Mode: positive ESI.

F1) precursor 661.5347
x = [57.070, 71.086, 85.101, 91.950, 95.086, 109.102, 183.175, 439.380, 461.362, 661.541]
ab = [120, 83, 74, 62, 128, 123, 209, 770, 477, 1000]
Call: Tentative composition C39H74NaO6+. Elutes at 983 s. Collision energy 27.5.
Peaks: 57.070 C4H9+ | 71.086 C5H11+ | 85.101 C6H13+ | 95.086 C7H11+ | 109.102 C8H13+ | 183.175 C12H23O+ | 461.362 C27H50NaO4+ | 661.541 C39H74NaO6+ (precursor)

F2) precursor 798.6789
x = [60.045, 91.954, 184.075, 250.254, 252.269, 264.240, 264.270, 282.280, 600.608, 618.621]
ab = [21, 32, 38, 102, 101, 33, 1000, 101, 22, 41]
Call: HexCer 18:1;O2/23:0, C47H91NO8, [M+H]+; hexosylceramide by its class-specific fragments. Double-bond positions are not determined. Elutes at 983 s. Collision energy 27.5.
Peaks: 250.254 C17H32N+ | 252.269 C17H34N+ | 264.270 C18H34N+ | 282.280 C18H36NO+ | 618.621 C41H80NO2+

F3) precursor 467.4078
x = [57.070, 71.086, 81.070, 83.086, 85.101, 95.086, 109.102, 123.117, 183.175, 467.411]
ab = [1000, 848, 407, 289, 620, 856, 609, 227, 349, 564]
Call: Tentative composition C29H55O4+. Elutes at 983 s. Collision energy 27.5.
Peaks: 57.070 C4H9+ | 71.086 C5H11+ | 81.070 C6H9+ | 83.086 C6H11+ | 85.101 C6H13+ | 95.086 C7H11+ | 109.102 C8H13+ | 123.117 C9H15+ | 183.175 C12H23O+ | 467.411 C29H55O4+ (precursor)

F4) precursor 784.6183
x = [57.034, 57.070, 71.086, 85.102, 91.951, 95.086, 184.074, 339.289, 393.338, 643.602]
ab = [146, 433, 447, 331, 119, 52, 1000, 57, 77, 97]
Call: Formula only (level 4): ion C45H87NO7P+; adduct uncertain. Elutes at 983 s. Collision energy 27.5.
Peaks: 57.034 C3H5O+ | 57.070 C4H9+ | 71.086 C5H11+ | 85.102 C6H13+ | 95.086 C7H11+ | 184.074 C5H15NO4P+ | 339.289 C21H39O3+ | 393.338 C25H45O3+ | 643.602 C43H79O3+

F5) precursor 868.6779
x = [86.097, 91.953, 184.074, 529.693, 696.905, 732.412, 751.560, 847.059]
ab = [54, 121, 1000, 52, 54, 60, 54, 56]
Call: [M+H]+ of PC 42:3, C50H94NO8P (rule-based lipid annotation). Only the total of carbons and double bonds is known. Elutes at 984 s. Collision energy 27.5.
Peaks: 86.097 C5H12N+ | 184.074 C5H15NO4P+

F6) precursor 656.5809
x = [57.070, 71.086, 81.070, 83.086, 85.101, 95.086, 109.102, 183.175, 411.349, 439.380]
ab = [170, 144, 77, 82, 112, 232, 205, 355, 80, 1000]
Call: triacylglycerol; TG 36:0; C39H74O6; [M+NH4]+. Only the total of carbons and double bonds is known. Elutes at 984 s. Collision energy 27.5.
Peaks: 57.070 C4H9+ | 71.086 C5H11+ | 81.070 C6H9+ | 83.086 C6H11+ | 85.101 C6H13+ | 95.086 C7H11+ | 109.102 C8H13+ | 183.175 C12H23O+ | 411.349 C25H47O4+ | 439.380 C27H51O4+

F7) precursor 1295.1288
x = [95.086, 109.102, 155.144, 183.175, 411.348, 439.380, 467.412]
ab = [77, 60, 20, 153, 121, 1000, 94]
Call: Tentative composition C78H152NO12+. Elutes at 986 s. Collision energy 27.5.
Peaks: 95.086 C7H11+ | 109.102 C8H13+ | 183.175 C12H23O+ | 411.348 C25H47O4+ | 439.380 C27H51O4+ | 467.412 C29H55O4+

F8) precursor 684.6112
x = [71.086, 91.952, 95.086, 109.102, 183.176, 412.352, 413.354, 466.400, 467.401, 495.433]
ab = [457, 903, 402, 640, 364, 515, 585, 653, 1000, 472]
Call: The ion is C41H82NO6+. Estimated probability 1.00. Elutes at 986 s. Collision energy 27.5.
Peaks: 71.086 C5H11+ | 95.086 C7H11+ | 109.102 C8H13+ | 183.176 C12H23O+

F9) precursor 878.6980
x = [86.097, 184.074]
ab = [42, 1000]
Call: Lipid PC O-44:5 (C52H96NO7P, [M+H]+); chains and positions are not fixed. Estimated probability 0.97. Elutes at 986 s. Collision energy 27.5.
Peaks: 86.097 C5H12N+ | 184.074 C5H15NO4P+

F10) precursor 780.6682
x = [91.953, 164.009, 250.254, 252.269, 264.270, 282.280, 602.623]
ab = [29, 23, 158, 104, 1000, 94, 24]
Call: Ion C47H90NO7+, likely [M+H-H2O]+ of C47H91NO8; structure open. Class: Sphingolipids. Estimated probability 0.99. Elutes at 986 s. Collision energy 27.5.
Peaks: 250.254 C17H32N+ | 252.269 C17H34N+ | 264.270 C18H34N+ | 282.280 C18H36NO+

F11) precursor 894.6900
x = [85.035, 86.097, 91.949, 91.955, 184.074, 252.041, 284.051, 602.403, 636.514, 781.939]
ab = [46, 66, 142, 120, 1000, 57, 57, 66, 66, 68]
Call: Level 3: PC 44:4 | C52H96NO8P | [M+H]+. Sum composition; the individual chains are not resolved. Elutes at 987 s. Collision energy 27.5.
Peaks: 86.097 C5H12N+ | 184.074 C5H15NO4P+ | 636.514 C38H71NO4P+

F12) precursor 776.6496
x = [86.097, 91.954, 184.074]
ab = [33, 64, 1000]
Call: Level 3: PC O-36:0 | C44H90NO7P | [M+H]+. Sum composition; the individual chains are not resolved. Elutes at 989 s. Collision energy 27.5.
Peaks: 184.074 C5H15NO4P+

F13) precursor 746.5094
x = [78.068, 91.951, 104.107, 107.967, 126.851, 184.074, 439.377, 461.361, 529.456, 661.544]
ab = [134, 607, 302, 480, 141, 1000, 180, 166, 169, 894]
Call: Level 4: C43H73NO7P+. Elutes at 990 s. Collision energy 27.5.
Peaks: 104.107 C5H14NO+ | 184.074 C5H15NO4P+ | 439.377 C27H51O4+ | 461.361 C29H49O4+

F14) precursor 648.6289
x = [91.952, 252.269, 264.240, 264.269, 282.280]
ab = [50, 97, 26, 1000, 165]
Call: Cer 18:1;O2/24:1, C42H81NO3, [M+H]+; ceramide by its class-specific fragments. Double-bond positions are not determined. Elutes at 991 s. Collision energy 27.5.
Peaks: 252.269 C17H34N+ | 264.269 C18H34N+ | 282.280 C18H36NO+

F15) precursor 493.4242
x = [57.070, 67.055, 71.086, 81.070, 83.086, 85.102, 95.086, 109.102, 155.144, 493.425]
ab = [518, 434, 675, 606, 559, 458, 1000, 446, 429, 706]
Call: Tentative composition C31H57O4+. Elutes at 991 s. Collision energy 27.5.
Peaks: 57.070 C4H9+ | 67.055 C5H7+ | 71.086 C5H11+ | 81.070 C6H9+ | 83.086 C6H11+ | 85.102 C6H13+ | 95.086 C7H11+ | 109.102 C8H13+ | 155.144 C10H19O+ | 493.425 C31H57O4+ (precursor)

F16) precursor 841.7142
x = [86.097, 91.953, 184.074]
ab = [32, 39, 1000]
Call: [M+H]+ of SM 44:2;O2, C49H97N2O6P (rule-based lipid annotation). Elutes at 992 s. Collision energy 27.5.
Peaks: 184.074 C5H15NO4P+

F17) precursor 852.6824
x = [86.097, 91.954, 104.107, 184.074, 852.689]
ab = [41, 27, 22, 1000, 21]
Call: Level 3: PC O-42:4 | C50H94NO7P | [M+H]+. Elutes at 994 s. Collision energy 27.5.
Peaks: 86.097 C5H12N+ | 184.074 C5H15NO4P+ | 852.689 C50H95NO7P+ (precursor)

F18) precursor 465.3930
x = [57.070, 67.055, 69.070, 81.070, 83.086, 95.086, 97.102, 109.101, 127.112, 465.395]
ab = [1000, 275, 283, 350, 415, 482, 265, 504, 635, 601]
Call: Ion C29H53O4+, likely [M+H-H2O]+ of C29H54O5; structure open. Class: Glycerolipids. Estimated probability 0.96. Elutes at 996 s. Collision energy 27.5.
Peaks: 57.070 C4H9+ | 67.055 C5H7+ | 69.070 C5H9+ | 81.070 C6H9+ | 83.086 C6H11+ | 95.086 C7H11+ | 97.102 C7H13+ | 109.101 C8H13+ | 127.112 C8H15O+ | 465.395 C29H53O4+ (precursor)

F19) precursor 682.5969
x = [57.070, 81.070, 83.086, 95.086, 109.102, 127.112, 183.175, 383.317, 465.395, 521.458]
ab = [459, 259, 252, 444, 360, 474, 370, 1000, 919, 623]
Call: Level 3: TG 38:1 | C41H76O6 | [M+NH4]+. Elutes at 996 s. Collision energy 27.5.
Peaks: 57.070 C4H9+ | 81.070 C6H9+ | 83.086 C6H11+ | 95.086 C7H11+ | 109.102 C8H13+ | 127.112 C8H15O+ | 183.175 C12H23O+ | 383.317 C23H43O4+ | 465.395 C29H53O4+ | 521.458 C33H61O4+

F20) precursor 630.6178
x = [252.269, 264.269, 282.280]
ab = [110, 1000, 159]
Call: Level 3: Cer 18:1;O2/24:1 | C42H81NO3 | [M+H-H2O]+. Double-bond positions are not determined. Elutes at 996 s. Collision energy 27.5.
Peaks: 252.269 C17H34N+ | 264.269 C18H34N+ | 282.280 C18H36NO+

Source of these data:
Species: Mus musculus
Acquired on: Thermo Q Exactive Orbitrap
Study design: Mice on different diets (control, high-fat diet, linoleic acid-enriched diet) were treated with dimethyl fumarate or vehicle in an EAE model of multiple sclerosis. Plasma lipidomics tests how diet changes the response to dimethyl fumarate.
Medium: linoleic acid-enriched diet
Material: blood plasma
Treatment: dimethyl fumarate
Sample metadata: diet: LA; chromatography: Reversed phase; Thermo Acclaim C30 (150 x 2.1mm,3um)
Study: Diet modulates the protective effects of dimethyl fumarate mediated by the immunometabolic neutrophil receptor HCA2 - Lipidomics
